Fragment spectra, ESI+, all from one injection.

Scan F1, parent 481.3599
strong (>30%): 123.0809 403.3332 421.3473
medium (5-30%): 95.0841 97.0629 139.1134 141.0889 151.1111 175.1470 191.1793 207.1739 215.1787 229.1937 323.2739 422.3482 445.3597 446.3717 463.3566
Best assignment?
No annotation. Retention time: 14.3 min.

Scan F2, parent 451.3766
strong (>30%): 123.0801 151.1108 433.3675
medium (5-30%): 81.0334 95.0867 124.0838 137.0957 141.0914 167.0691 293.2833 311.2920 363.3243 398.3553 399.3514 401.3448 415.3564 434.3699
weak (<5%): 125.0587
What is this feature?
Tentative composition C28H51O4+. Retention time: 14.5 min.
Peaks:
- 433.3675 C28H49O3+ loss of H2O
- 415.3564 C28H47O2+ loss of 2 H2O
- 401.3448 C27H45O2+ loss of CH6O2
- 363.3243 C24H43O2+ loss of C4H8O2
- 311.2920 C20H39O2+
- 293.2833 C20H37O+
- 167.0691 C9H11O3+
- 151.1108 C10H15O+
- 141.0914 C8H13O2+
- 137.0957 C9H13O+
- 125.0587 C7H9O2+
- 123.0801 C8H11O+
- 95.0867 C7H11+
- 81.0334 C5H5O+

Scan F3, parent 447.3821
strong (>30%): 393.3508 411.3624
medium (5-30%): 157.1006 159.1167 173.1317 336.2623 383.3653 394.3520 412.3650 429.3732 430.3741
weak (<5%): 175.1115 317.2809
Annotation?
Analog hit: cholestan-6-oxo-3,5-diol (LMST01010126) | CC(C)CCCC(C)C1CCC2C3CC(=O)C4(O)CC(O)CCC4(C)C3CCC12C | [M+H]+ | delta +28.0313 | +C2H4. 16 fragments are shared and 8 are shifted. That gives C29H50O3 ([M+H]+). The formula is firmer than the structure. Retention time: 15.0 min.
Peaks:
- 429.3732 C29H49O2+ loss of H2O
- 411.3624 C29H47O+ loss of 2 H2O
- 393.3508 C29H45+ loss of 3 H2O
- 383.3653 C28H47+ loss of CH2O2 + H2O
- 175.1115 C12H15O+
- 173.1317 C13H17+
- 159.1167 C12H15+
- 157.1006 C12H13+

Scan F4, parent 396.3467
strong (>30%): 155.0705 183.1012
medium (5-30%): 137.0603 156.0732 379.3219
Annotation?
C24H46NO3+ fits the precursor and fragments; [M+H]+ of C24H45NO3. Structure not assigned. Retention time: 14.8 min.
Peaks:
- 379.3219 C24H43O3+ loss of NH3
- 183.1012 C10H15O3+
- 155.0705 C8H11O3+
- 137.0603 C8H9O2+

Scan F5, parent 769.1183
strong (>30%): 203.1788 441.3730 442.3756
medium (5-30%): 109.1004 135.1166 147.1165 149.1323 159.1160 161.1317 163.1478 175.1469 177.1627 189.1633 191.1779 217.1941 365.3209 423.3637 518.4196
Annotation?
No confident match or formula. Retention time: 15.0 min.

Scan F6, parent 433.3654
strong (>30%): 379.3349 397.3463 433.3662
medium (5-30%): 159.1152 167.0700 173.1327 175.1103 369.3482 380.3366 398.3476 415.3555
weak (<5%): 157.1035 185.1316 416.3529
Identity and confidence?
Composition C28H49O3+; not identified further. Class: Steroids and steroid derivatives. Retention time: 14.2 min.
Peaks:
- 433.3662 precursor
- 415.3555 C28H47O2+ loss of H2O
- 397.3463 C28H45O+ loss of 2 H2O
- 379.3349 C28H43+ loss of 3 H2O
- 369.3482 C27H45+ loss of CH2O2 + H2O
- 185.1316 C14H17+
- 175.1103 C12H15O+
- 173.1327 C13H17+
- 167.0700 C9H11O3+
- 159.1152 C12H15+

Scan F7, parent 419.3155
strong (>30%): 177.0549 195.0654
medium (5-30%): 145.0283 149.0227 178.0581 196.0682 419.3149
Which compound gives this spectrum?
Ion C26H43O4+, likely [M+H]+ of C26H42O4; structure open. Retention time: 15.4 min.
Peaks:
- 419.3149 precursor
- 195.0654 C10H11O4+
- 177.0549 C10H9O3+
- 149.0227 C8H5O3+
- 145.0283 C9H5O2+

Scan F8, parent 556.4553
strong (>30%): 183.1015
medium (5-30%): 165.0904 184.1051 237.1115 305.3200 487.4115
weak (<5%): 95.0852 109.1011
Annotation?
Unassigned. Retention time: 14.9 min.

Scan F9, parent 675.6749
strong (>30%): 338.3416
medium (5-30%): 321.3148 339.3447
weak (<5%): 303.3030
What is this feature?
Composition C44H87N2O2+; not identified further. Class: Fatty Acyls. Retention time: 14.2 min.
Peaks:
- 338.3416 C22H44NO+
- 321.3148 C22H41O+

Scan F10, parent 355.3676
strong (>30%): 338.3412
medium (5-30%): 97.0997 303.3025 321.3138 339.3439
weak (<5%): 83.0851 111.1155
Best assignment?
Tentative composition C22H47N2O+. Retention time: 14.2 min.
Peaks:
- 338.3412 C22H44NO+ loss of NH3
- 111.1155 C8H15+
- 97.0997 C7H13+
- 83.0851 C6H11+

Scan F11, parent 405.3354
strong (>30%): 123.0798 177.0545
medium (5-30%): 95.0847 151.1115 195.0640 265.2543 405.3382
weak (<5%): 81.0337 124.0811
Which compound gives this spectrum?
Unassigned. Retention time: 14.9 min.

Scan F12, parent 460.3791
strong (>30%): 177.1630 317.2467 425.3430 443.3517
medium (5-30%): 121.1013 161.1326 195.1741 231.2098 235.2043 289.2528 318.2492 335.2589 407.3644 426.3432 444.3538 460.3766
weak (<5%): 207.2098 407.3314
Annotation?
Tentative composition C29H50NO3+. Retention time: 14.4 min.
Peaks:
- 460.3766 precursor
- 443.3517 C29H47O3+ loss of NH3
- 425.3430 C29H45O2+ loss of H2O + NH3
- 407.3314 C29H43O+ loss of 2 H2O + NH3
- 335.2589 C21H35O3+
- 317.2467 C21H33O2+
- 289.2528 C20H33O+
- 235.2043 C16H27O+
- 231.2098 C17H27+
- 207.2098 C15H27+
- 195.1741 C13H23O+
- 177.1630 C13H21+

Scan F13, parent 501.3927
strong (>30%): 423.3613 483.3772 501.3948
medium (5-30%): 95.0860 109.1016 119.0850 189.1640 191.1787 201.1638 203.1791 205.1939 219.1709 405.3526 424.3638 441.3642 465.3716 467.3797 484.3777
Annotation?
Composition C32H53O4+; not identified further. Class: Prenol lipids. Retention time: 14.5 min.
Peaks:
- 501.3948 precursor
- 483.3772 C32H51O3+ loss of H2O
- 465.3716 C32H49O2+ loss of 2 H2O
- 423.3613 C30H47O+ loss of C2H6O3
- 405.3526 C30H45+ loss of C2H8O4
- 205.1939 C15H25+
- 203.1791 C15H23+
- 201.1638 C15H21+
- 191.1787 C14H23+
- 189.1640 C14H21+
- 119.0850 C9H11+
- 109.1016 C8H13+
- 95.0860 C7H11+

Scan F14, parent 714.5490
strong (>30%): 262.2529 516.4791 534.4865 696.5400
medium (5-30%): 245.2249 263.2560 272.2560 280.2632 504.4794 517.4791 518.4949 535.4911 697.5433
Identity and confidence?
Ion C40H76NO9+, likely [M+H]+ of C40H75NO9; structure open. Class: Sphingolipids. Retention time: 14.7 min.
Peaks:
- 696.5400 C40H74NO8+ loss of H2O
- 534.4865 C34H64NO3+
- 518.4949 C34H64NO2+
- 516.4791 C34H62NO2+
- 504.4794 C33H62NO2+
- 280.2632 C18H34NO+
- 272.2560 C16H34NO2+
- 262.2529 C18H32N+
- 245.2249 C18H29+

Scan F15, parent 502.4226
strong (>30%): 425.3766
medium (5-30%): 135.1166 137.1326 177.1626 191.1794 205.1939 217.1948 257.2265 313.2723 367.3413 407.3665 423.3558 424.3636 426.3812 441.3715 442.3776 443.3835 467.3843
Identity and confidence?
Ion C32H56NO3+, likely [M+NH4]+ of C32H52O3; structure open. Class: Prenol lipids. Retention time: 15.0 min.
Peaks:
- 467.3843 C32H51O2+ loss of H2O + NH3
- 443.3835 C30H51O2+ loss of C2H5NO
- 441.3715 C30H49O2+ loss of C2H7NO
- 425.3766 C30H49O+ loss of C2H7NO2
- 407.3665 C30H47+ loss of C2H9NO3
- 313.2723 C19H37O3+
- 257.2265 C19H29+
- 217.1948 C16H25+
- 205.1939 C15H25+
- 191.1794 C14H23+
- 177.1626 C13H21+
- 137.1326 C10H17+
- 135.1166 C10H15+

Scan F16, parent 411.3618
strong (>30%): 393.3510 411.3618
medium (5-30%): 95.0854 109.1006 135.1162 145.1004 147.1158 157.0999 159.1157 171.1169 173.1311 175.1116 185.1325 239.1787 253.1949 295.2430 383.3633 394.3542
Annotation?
Composition C29H47O+; not identified further. Class: Steroids and steroid derivatives. Retention time: 15.0 min.
Peaks:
- 411.3618 precursor
- 393.3510 C29H45+ loss of H2O
- 383.3633 C28H47+ loss of CO
- 295.2430 C22H31+
- 253.1949 C19H25+
- 239.1787 C18H23+
- 185.1325 C14H17+
- 175.1116 C12H15O+
- 173.1311 C13H17+
- 171.1169 C13H15+
- 159.1157 C12H15+
- 157.0999 C12H13+
- 147.1158 C11H15+
- 145.1004 C11H13+
- 135.1162 C10H15+
- 109.1006 C8H13+
- 95.0854 C7H11+

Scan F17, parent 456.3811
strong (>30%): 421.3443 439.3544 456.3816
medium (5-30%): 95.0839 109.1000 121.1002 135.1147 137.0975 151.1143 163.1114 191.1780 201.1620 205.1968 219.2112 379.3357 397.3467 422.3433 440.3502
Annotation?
Tentative composition C30H50NO2+. Retention time: 15.3 min.
Peaks:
- 456.3816 precursor
- 440.3502 C29H46NO2+ loss of CH4
- 439.3544 C30H47O2+ loss of NH3
- 422.3433 C29H44NO+ loss of CH6O
- 421.3443 C30H45O+ loss of H2O + NH3
- 397.3467 C28H45O+ loss of C2H5NO
- 379.3357 C28H43+ loss of C2H7NO2
- 219.2112 C16H27+
- 205.1968 C15H25+
- 201.1620 C15H21+
- 191.1780 C14H23+
- 163.1114 C11H15O+
- 137.0975 C9H13O+
- 135.1147 C10H15+
- 109.1000 C8H13+
- 95.0839 C7H11+

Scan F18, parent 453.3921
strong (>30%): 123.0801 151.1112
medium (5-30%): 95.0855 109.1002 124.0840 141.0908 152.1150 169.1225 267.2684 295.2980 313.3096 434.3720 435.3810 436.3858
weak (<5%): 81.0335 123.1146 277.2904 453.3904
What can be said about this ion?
Tentative composition C28H53O4+. Retention time: 14.5 min.
Peaks:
- 453.3904 precursor
- 435.3810 C28H51O3+ loss of H2O
- 313.3096 C20H41O2+
- 295.2980 C20H39O+
- 277.2904 C20H37+
- 267.2684 C18H35O+
- 169.1225 C10H17O2+
- 151.1112 C10H15O+
- 141.0908 C8H13O2+
- 123.0801 C8H11O+
- 109.1002 C8H13+
- 95.0855 C7H11+
- 81.0335 C5H5O+

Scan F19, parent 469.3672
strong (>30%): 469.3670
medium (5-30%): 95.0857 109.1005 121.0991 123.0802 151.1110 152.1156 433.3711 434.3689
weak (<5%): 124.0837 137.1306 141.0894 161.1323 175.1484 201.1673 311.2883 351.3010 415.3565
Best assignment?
Composition C31H49O3+; not identified further. Retention time: 14.6 min.
Peaks:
- 469.3670 precursor
- 415.3565 C28H47O2+ loss of C3H2O
- 351.3010 C26H39+
- 175.1484 C13H19+
- 151.1110 C10H15O+
- 141.0894 C8H13O2+
- 137.1306 C10H17+
- 123.0802 C8H11O+
- 109.1005 C8H13+
- 95.0857 C7H11+

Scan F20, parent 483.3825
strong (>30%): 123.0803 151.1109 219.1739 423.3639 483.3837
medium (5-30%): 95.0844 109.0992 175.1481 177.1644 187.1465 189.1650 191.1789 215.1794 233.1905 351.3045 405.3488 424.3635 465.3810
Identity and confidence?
Tentative composition C32H51O3+. Retention time: 14.7 min.
Peaks:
- 483.3837 precursor
- 423.3639 C30H47O+ loss of C2H4O2
- 405.3488 C30H45+ loss of C2H6O3
- 351.3045 C26H39+
- 233.1905 C16H25O+
- 219.1739 C15H23O+
- 215.1794 C16H23+
- 191.1789 C14H23+
- 189.1650 C14H21+
- 187.1465 C14H19+
- 177.1644 C13H21+
- 175.1481 C13H19+
- 151.1109 C10H15O+
- 123.0803 C8H11O+
- 109.0992 C8H13+
- 95.0844 C7H11+

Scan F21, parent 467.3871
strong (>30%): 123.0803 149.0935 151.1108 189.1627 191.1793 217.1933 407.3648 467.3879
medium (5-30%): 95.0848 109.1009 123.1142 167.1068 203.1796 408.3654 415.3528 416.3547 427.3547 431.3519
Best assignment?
Composition C32H51O2+; not identified further. Retention time: 15.4 min.
Peaks:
- 467.3879 precursor
- 427.3547 C29H47O2+ loss of C3H4
- 415.3528 C28H47O2+ loss of C4H4
- 407.3648 C30H47+ loss of C2H4O2
- 217.1933 C16H25+
- 203.1796 C15H23+
- 191.1793 C14H23+
- 189.1627 C14H21+
- 167.1068 C10H15O2+
- 151.1108 C10H15O+
- 123.0803 C8H11O+
- 109.1009 C8H13+
- 95.0848 C7H11+

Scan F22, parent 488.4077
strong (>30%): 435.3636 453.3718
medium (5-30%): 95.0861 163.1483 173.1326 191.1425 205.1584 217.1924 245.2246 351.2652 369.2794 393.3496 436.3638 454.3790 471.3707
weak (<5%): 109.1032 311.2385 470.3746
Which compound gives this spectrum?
Ion C31H54NO3+, likely [M+NH4]+ of C31H50O3; structure open. Retention time: 14.6 min.
Peaks:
- 453.3718 C31H49O2+ loss of H2O + NH3
- 435.3636 C31H47O+ loss of 2 H2O + NH3
- 393.3496 C29H45+ loss of C2H9NO3
- 245.2246 C18H29+
- 217.1924 C16H25+
- 205.1584 C14H21O+
- 191.1425 C13H19O+
- 173.1326 C13H17+
- 163.1483 C12H19+
- 95.0861 C7H11+

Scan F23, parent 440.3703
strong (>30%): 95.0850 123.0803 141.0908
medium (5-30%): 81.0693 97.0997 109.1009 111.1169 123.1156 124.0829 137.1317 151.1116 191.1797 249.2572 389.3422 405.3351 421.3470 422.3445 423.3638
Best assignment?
Ion C26H50NO4+, likely [M+NH4]+ of C26H46O4; structure open. Retention time: 14.4 min.
Peaks:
- 405.3351 C26H45O3+ loss of H2O + NH3
- 249.2572 C18H33+
- 191.1797 C14H23+
- 151.1116 C10H15O+
- 141.0908 C8H13O2+
- 137.1317 C10H17+
- 123.1156 C9H15+
- 123.0803 C8H11O+
- 111.1169 C8H15+
- 109.1009 C8H13+
- 97.0997 C7H13+
- 95.0850 C7H11+
- 81.0693 C6H9+

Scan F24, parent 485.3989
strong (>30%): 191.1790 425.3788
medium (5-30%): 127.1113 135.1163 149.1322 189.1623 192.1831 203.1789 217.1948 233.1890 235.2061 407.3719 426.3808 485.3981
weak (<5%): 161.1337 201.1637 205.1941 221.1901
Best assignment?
Ion C32H53O3+, likely [M+H]+ of C32H52O3; structure open. Class: Prenol lipids. Retention time: 15.0 min.
Peaks:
- 485.3981 precursor
- 425.3788 C30H49O+ loss of C2H4O2
- 235.2061 C16H27O+
- 233.1890 C16H25O+
- 221.1901 C15H25O+
- 217.1948 C16H25+
- 205.1941 C15H25+
- 203.1789 C15H23+
- 201.1637 C15H21+
- 191.1790 C14H23+
- 189.1623 C14H21+
- 135.1163 C10H15+
- 127.1113 C8H15O+

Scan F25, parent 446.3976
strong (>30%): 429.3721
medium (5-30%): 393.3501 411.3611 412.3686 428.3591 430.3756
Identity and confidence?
Composition C29H52NO2+; not identified further. Retention time: 15.2 min.
Peaks:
- 429.3721 C29H49O2+ loss of NH3
- 411.3611 C29H47O+ loss of H2O + NH3
- 393.3501 C29H45+ loss of 2 H2O + NH3

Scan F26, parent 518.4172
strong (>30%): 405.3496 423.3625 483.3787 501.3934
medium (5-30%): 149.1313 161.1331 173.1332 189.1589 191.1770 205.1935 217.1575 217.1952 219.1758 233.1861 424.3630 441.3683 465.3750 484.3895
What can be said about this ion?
Ion C32H56NO4+, likely [M+NH4]+ of C32H52O4; structure open. Retention time: 14.4 min.
Peaks:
- 501.3934 C32H53O4+ loss of NH3
- 483.3787 C32H51O3+ loss of H2O + NH3
- 465.3750 C32H49O2+ loss of 2 H2O + NH3
- 441.3683 C30H49O2+ loss of C2H7NO2
- 423.3625 C30H47O+ loss of C2H9NO3
- 405.3496 C30H45+
- 219.1758 C15H23O+
- 217.1952 C16H25+
- 217.1575 C15H21O+
- 205.1935 C15H25+
- 191.1770 C14H23+
- 173.1332 C13H17+

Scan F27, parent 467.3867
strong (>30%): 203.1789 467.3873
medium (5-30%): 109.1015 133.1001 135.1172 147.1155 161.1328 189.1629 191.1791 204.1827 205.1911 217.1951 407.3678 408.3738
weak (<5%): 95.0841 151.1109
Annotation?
Composition C32H51O2+; not identified further. Retention time: 14.8 min.
Peaks:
- 467.3873 precursor
- 407.3678 C30H47+ loss of C2H4O2
- 217.1951 C16H25+
- 203.1789 C15H23+
- 191.1791 C14H23+
- 189.1629 C14H21+
- 151.1109 C10H15O+
- 147.1155 C11H15+
- 135.1172 C10H15+
- 109.1015 C8H13+
- 95.0841 C7H11+

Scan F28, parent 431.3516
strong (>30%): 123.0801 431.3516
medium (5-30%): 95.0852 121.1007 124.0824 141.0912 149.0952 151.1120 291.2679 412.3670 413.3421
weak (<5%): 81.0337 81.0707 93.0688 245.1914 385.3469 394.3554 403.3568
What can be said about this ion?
Tentative composition C28H47O3+. Retention time: 15.0 min.
Peaks:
- 431.3516 precursor
- 413.3421 C28H45O2+ loss of H2O
- 403.3568 C27H47O2+ loss of CO
- 385.3469 C27H45O+ loss of CH2O2
- 291.2679 C20H35O+
- 245.1914 C17H25O+
- 151.1120 C10H15O+
- 149.0952 C10H13O+
- 141.0912 C8H13O2+
- 123.0801 C8H11O+
- 95.0852 C7H11+
- 93.0688 C7H9+
- 81.0707 C6H9+
- 81.0337 C5H5O+

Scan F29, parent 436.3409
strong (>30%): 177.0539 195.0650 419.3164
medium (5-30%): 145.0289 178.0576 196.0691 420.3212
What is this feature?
[M+NH4]+ of C26H42O4: hexadecyl (E)-3-(4-hydroxy-3-methoxyphenyl)prop-2-enoate, CCCCCCCCCCCCCCCCOC(=O)C=Cc1ccc(O)c(OC)c1, or an isomer much like it. Class: Cinnamic acids and derivatives. Retention time: 15.4 min.
Peaks:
- 419.3164 C26H43O4+ loss of NH3
- 195.0650 C10H11O4+
- 177.0539 C10H9O3+
- 145.0289 C9H5O2+
Structure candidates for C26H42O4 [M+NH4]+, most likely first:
- hexadecyl (E)-3-(4-hydroxy-3-methoxyphenyl)prop-2-enoate, CCCCCCCCCCCCCCCCOC(=O)C=Cc1ccc(O)c(OC)c1, p=30%
- 3-(4-hexadecoxy-3-methoxyphenyl)prop-2-enoic acid, CCCCCCCCCCCCCCCCOc1ccc(C=CC(=O)O)cc1OC, p=4%
- not listed, p=66%

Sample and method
Organism or sample type: Euphorbia milii
MS platform: Maxis II q-TOF
Preparation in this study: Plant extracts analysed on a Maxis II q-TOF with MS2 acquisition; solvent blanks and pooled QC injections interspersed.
Data set: Various plant parts
MassIVE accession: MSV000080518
